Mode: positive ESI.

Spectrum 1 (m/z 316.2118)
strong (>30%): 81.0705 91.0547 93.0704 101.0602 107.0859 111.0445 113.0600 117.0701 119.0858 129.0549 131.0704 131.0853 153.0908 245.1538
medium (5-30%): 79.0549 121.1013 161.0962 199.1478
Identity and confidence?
Ion C16H30NO5+, likely [M+NH4]+ of C16H26O5; structure open. Retention 5.7 min.

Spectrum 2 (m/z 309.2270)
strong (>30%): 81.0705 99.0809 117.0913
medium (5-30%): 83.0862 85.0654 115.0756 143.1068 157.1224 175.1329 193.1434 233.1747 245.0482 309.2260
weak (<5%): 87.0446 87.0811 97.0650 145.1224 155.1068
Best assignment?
Ion C15H33O6+, likely [M+H]+ of C15H32O6; structure open. Class: Organooxygen compounds. Retention 5.8 min.
Possible structures for C15H32O6 [M+H]+ (probability): 1-[2,2-bis(2-hydroxypropoxymethyl)butoxy]propan-2-ol, CCC(COCC(C)O)(COCC(C)O)COCC(C)O, p=0.08; 3-[2,2-bis(3-hydroxypropoxymethyl)butoxy]propan-1-ol, CCC(COCCCO)(COCCCO)COCCCO, p=0.07; none of these, p=0.85

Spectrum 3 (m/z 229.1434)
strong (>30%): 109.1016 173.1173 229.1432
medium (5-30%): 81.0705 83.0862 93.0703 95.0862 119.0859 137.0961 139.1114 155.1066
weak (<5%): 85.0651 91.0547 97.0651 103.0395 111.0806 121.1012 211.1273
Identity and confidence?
Ion C12H21O4+, likely [M+H]+ of C12H20O4; structure open. Retention 5.8 min.

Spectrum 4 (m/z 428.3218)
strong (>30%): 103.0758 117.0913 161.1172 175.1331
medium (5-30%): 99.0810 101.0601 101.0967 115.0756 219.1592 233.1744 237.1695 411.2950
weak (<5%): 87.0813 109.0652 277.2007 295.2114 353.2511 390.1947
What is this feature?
Ion C20H46NO8+, likely [M+NH4]+ of C20H42O8; structure open. Retention 6.3 min.

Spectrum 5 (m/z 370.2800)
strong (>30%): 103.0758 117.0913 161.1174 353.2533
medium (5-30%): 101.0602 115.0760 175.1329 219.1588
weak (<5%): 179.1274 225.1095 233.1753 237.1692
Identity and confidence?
Ion C17H40NO7+, likely [M+NH4]+ of C17H36O7; structure open. Retention 5.7 min.
Possible structures for C17H36O7 [M+NH4]+ (probability): CC(O)COC(C)COC(C)COC(C)COC(C)COCCO (in silico), p=0.07; OCCCOCCCOCCCOCCCOCCOCCCO (in silico), p=0.03; none of these, p=0.90

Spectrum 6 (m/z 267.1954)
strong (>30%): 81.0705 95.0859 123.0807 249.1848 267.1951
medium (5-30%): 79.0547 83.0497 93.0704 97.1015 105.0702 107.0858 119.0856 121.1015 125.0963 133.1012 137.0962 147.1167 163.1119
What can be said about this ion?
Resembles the [M+H-2H2O]+ spectrum of FA 18:2;O3 (m/z 293.2111); the precursor differs by -C2H2. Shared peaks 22, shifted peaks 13. Ion formula C16H27O3+. Treat the relationship as a lead only. Retention 6.2 min.

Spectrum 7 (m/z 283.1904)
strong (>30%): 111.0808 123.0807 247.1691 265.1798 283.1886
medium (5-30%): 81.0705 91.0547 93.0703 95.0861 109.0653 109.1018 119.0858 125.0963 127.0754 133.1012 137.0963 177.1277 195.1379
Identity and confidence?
The ion is C16H27O4+. Retention 6.8 min.

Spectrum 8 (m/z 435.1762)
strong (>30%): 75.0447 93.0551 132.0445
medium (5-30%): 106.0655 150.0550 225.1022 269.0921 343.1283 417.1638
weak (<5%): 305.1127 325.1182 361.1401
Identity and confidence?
Ion C21H27N2O8+, likely [M+H]+ of C21H26N2O8; structure open. Retention 5.7 min.
Possible structures for C21H26N2O8 [M+H]+ (probability): O=C(Nc1ccc(Cc2ccc(NC(=O)OCC(O)CO)cc2)cc1)OCC(O)CO (in silico), p=0.20; O=C(Nc1ccc(Cc2ccc(NC(=O)OC(CO)CO)cc2)cc1)OC(CO)CO, p=0.03; none of these, p=0.77

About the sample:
Organism or sample type: Pseudo-nitzschia antarctica
Acquired on: Q Exactive
Method: Q Exactive, positive mode, top5 DDA
Material: cell extract
Extract: 20% methanol
Project: Pseudonitzschia Cell Extracts 191228
